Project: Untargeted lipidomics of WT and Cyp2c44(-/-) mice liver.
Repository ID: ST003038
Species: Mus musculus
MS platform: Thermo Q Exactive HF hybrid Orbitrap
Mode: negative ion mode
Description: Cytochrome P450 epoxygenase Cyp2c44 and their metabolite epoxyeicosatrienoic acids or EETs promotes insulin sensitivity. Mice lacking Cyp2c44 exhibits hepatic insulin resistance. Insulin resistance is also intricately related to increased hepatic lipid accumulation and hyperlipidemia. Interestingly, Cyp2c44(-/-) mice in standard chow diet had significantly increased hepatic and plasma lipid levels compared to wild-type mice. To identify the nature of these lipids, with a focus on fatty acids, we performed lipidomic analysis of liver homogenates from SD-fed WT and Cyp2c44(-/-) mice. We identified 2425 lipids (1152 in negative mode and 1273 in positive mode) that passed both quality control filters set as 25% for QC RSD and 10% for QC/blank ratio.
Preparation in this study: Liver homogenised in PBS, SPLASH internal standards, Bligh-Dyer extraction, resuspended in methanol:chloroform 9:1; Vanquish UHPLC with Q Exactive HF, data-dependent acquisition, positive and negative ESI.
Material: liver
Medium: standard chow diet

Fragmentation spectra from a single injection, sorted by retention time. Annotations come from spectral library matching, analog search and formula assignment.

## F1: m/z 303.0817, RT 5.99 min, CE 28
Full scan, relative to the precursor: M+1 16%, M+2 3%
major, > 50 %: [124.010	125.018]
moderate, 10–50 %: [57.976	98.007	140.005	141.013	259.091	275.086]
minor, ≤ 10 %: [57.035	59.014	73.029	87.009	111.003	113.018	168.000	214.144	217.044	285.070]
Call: Precursor ion composition C15H15N2O3S-; no structure assigned.
Peak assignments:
57.976 = CNS-
59.014 = C2H3O2-
87.009 = C3H3O3-
98.007 = C4H4NS-
113.018 = C4H5N2S-
124.010 = C5H4N2S-•
125.018 = C5H5N2S-
140.005 = C5H4N2OS-•
141.013 = C5H5N2OS-
259.091 = C14H15N2OS- (CO2 lost)
275.086 = C14H15N2O2S- (CO lost)

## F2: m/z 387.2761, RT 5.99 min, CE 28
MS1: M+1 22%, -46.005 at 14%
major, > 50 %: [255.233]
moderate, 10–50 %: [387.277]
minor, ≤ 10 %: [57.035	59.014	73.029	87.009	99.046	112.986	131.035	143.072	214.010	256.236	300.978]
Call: Ion formula probably C21H39O6-.
Peak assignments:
255.233 = C16H31O2-
387.277 = precursor

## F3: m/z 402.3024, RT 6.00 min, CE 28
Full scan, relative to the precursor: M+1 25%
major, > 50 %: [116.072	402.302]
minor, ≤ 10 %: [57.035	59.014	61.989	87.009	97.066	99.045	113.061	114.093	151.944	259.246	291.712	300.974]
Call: C25H40NO3-; most likely C25H41NO3 as [M-H]-. No structure assigned.
Peak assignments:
114.093 = C6H12NO-
116.072 = C5H10NO2-
402.302 = precursor

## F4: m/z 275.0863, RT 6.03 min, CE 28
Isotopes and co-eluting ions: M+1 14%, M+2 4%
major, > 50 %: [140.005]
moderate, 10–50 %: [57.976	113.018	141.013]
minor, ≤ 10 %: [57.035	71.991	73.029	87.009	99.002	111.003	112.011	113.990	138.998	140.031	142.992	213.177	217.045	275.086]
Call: The ion is C14H15N2O2S-.
Peak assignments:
57.976 = CNS-
111.003 = C4H3N2S-
113.018 = C4H5N2S-
140.005 = C5H4N2OS-•
141.013 = C5H5N2OS-
142.992 = C4H3N2O2S-
275.086 = precursor

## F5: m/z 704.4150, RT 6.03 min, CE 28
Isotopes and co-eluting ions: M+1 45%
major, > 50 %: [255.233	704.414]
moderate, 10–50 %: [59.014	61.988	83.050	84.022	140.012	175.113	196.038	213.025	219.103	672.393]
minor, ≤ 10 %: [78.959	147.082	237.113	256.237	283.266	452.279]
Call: The ion is C35H63NO11P-. Class: Glycerophospholipids.
Peak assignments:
59.014 = C2H3O2-
78.959 = O3P-
83.050 = C5H7O-
140.012 = C2H7NO4P-
147.082 = C10H11O-
175.113 = C12H15O-
196.038 = C5H11NO5P-
219.103 = C13H15O3-
237.113 = C13H17O4-
255.233 = C16H31O2-
452.279 = C21H43NO7P-
704.414 = precursor

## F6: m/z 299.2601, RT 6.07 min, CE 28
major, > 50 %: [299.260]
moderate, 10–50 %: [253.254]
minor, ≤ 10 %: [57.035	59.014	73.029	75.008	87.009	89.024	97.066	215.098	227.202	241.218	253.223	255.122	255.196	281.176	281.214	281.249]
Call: The ion is C18H35O3-.
Peak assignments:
57.035 = C3H5O-
59.014 = C2H3O2-
73.029 = C3H5O2-
75.008 = C2H3O3-
87.009 = C3H3O3-
89.024 = C3H5O3-
97.066 = C6H9O-
227.202 = C14H27O2- (C4H8O lost)
241.218 = C15H29O2- (C3H6O lost)
253.254 = C17H33O- (CH2O2 lost)
281.249 = C18H33O2- (H2O lost)
299.260 = precursor

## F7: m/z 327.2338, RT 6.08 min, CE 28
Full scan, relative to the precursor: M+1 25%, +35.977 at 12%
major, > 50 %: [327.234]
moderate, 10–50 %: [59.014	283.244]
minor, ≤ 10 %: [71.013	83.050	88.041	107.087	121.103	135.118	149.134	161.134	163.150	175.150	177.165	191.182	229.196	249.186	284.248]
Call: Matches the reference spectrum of FA 22:6: C22H32O2, ion [M-H]-. Class: fatty acid.
Peak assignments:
59.014 = C2H3O2-
71.013 = C3H3O2-
83.050 = C5H7O-
107.087 = C8H11-
121.103 = C9H13-
135.118 = C10H15-
149.134 = C11H17-
161.134 = C12H17-
163.150 = C12H19-
175.150 = C13H19-
177.165 = C13H21-
191.182 = C14H23-
229.196 = C17H25- (C5H6O2 lost)
249.186 = C16H25O2- (C6H6 lost)
283.244 = C21H31- (CO2 lost)
327.234 = precursor

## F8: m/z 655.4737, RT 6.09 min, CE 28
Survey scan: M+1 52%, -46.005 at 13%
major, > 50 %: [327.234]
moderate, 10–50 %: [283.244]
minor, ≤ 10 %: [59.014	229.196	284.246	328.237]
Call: The ion is C44H63O4-. Class: Fatty Acyls.
Peak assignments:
59.014 = C2H3O2-
283.244 = C21H31-
327.234 = C22H31O2-

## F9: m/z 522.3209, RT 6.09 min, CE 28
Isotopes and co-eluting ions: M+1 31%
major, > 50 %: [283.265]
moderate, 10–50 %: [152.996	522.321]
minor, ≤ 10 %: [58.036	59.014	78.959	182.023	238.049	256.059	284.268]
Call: C25H49NO8P-; most likely C25H50NO8P as [M-H]-. No structure assigned. Class: Glycerophospholipids.
Peak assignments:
152.996 = C3H6O5P-
238.049 = C7H13NO6P-
283.265 = C18H35O2-
522.321 = precursor
Ranked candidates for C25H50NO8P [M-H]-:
CCCCCCCCCCCCCCCCCC(=O)OCC(O)COP(=O)(O)OCCNC(C)=O (49%)
not listed (51%)

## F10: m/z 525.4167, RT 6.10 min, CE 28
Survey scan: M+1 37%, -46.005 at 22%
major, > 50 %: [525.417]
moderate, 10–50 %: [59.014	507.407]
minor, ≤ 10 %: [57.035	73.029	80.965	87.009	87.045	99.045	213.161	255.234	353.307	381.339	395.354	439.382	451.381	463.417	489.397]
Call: Ion formula probably C31H57O6-.
Peak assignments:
57.035 = C3H5O-
59.014 = C2H3O2-
73.029 = C3H5O2-
87.009 = C3H3O3-
87.045 = C4H7O2-
99.045 = C5H7O2-
255.234 = C16H31O2-
353.307 = C22H41O3-
381.339 = C24H45O3-
395.354 = C25H47O3-
439.382 = C27H51O4- (C4H6O2 lost)
451.381 = C28H51O4- (C3H6O2 lost)
463.417 = C30H55O3- (CH2O3 lost)
489.397 = C31H53O4- (2 H2O lost)
507.407 = C31H55O5- (H2O lost)
525.417 = precursor

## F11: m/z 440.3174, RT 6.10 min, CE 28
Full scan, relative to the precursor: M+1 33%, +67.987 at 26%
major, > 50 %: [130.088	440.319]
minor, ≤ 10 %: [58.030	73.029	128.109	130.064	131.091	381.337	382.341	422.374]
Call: C28H42NO3-; most likely C28H43NO3 as [M-H]-. No structure assigned.
Peak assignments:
128.109 = C7H14NO-
130.088 = C6H12NO2-
440.319 = precursor

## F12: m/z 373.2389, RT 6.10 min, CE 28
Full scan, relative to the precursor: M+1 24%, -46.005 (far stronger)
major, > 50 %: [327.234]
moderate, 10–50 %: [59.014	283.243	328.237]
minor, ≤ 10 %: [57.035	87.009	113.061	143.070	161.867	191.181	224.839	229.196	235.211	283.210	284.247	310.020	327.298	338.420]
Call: The ion is C23H33O4-. Class: Fatty Acyls.
Peak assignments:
59.014 = C2H3O2-
229.196 = C17H25-
283.243 = C21H31- (C2H2O4 lost)
327.234 = C22H31O2- (CH2O2 lost)

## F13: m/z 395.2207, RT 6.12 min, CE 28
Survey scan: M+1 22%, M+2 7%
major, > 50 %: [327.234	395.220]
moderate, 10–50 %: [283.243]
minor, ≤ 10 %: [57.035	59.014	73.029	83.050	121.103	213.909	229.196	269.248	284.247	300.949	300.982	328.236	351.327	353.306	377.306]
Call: [M-H+HCOONa]- of FA 22:6, C22H32O2. This ion alone may not settle the call.
Peak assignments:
59.014 = C2H3O2-
73.029 = C3H5O2-
229.196 = C17H25-
283.243 = C21H31-
327.234 = C22H31O2- (CHNaO2 lost)
395.220 = precursor

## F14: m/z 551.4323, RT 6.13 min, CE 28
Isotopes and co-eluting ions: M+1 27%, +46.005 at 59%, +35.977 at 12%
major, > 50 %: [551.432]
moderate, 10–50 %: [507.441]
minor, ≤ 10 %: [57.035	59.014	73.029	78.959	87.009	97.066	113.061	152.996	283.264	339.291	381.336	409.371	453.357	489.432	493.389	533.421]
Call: C33H59O6-; most likely C33H60O6 as [M-H]-. No structure assigned.
Peak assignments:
57.035 = C3H5O-
59.014 = C2H3O2-
73.029 = C3H5O2-
87.009 = C3H3O3-
97.066 = C6H9O-
113.061 = C6H9O2-
283.264 = C18H35O2-
339.291 = C21H39O3-
453.357 = C27H49O5- (C6H10O lost)
489.432 = C32H57O3- (CH2O3 lost)
493.389 = C30H53O5- (C3H6O lost)
507.441 = C32H59O4- (CO2 lost)
533.421 = C33H57O5- (H2O lost)
551.432 = precursor

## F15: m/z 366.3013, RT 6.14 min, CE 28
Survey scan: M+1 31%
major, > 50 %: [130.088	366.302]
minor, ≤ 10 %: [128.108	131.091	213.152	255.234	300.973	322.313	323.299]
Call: C22H40NO3-; most likely C22H41NO3 as [M-H]-. No structure assigned. Class: Carboxylic acids and derivatives.
Peak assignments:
130.088 = C6H12NO2-
322.313 = C21H40NO- (CO2 lost)
366.302 = precursor

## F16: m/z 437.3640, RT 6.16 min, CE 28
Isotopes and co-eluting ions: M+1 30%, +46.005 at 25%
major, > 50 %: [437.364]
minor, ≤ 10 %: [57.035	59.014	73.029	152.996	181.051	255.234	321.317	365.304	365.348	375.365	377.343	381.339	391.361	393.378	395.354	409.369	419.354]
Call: The ion is C27H49O4-.
Peak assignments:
57.035 = C3H5O-
59.014 = C2H3O2-
73.029 = C3H5O2-
255.234 = C16H31O2-
321.317 = C22H41O-
375.365 = C26H47O- (CH2O3 lost)
377.343 = C25H45O2- (C2H4O2 lost)
381.339 = C24H45O3- (C3H4O lost)
395.354 = C25H47O3- (C2H2O lost)
409.369 = C26H49O3- (CO lost)
419.354 = C27H47O3- (H2O lost)
437.364 = precursor

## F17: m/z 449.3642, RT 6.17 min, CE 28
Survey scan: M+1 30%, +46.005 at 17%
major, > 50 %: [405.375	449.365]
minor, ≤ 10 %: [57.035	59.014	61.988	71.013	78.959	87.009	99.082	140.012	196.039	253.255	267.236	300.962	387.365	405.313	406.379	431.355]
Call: C28H49O4-; most likely C28H50O4 as [M-H]-. No structure assigned. Class: Fatty Acyls.
Peak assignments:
57.035 = C3H5O-
405.375 = C27H49O2- (CO2 lost)
449.365 = precursor
Ranked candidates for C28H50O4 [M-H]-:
CCCCCCCCCCCCCCCCC1(C(=O)O)CC=CCC1(CC(C)C)C(=O)O (6%)
1-heptadecyl-2-propylcyclohex-4-ene-1,2-dicarboxylic acid, CCCCCCCCCCCCCCCCCC1(C(=O)O)CC=CCC1(CCC)C(=O)O (3%)
not listed (91%)

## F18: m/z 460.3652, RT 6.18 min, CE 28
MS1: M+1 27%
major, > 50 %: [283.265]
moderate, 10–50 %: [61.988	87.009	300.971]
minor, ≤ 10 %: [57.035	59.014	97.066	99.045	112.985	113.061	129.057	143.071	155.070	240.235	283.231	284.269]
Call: Precursor ion composition C25H50NO6-; no structure assigned.
Peak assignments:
57.035 = C3H5O-
59.014 = C2H3O2-
87.009 = C3H3O3-
97.066 = C6H9O-
99.045 = C5H7O2-
113.061 = C6H9O2-
143.071 = C7H11O3-
283.265 = C18H35O2-

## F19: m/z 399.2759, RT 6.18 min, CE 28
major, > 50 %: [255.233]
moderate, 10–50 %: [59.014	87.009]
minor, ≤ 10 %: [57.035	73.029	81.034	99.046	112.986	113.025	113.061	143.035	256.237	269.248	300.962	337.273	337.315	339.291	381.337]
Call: The ion is C22H39O6-.
Peak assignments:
59.014 = C2H3O2-
73.029 = C3H5O2-
81.034 = C5H5O-
87.009 = C3H3O3-
99.046 = C5H7O2-
143.035 = C6H7O4-
255.233 = C16H31O2-
269.248 = C17H33O2-

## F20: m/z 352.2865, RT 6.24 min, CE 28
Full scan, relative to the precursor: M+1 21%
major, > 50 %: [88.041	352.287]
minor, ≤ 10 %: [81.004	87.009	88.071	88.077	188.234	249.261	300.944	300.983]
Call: C21H38NO3-; most likely C21H39NO3 as [M-H]-. No structure assigned. Class: Carboxylic acids and derivatives.
Peak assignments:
88.041 = C3H6NO2-
352.287 = precursor
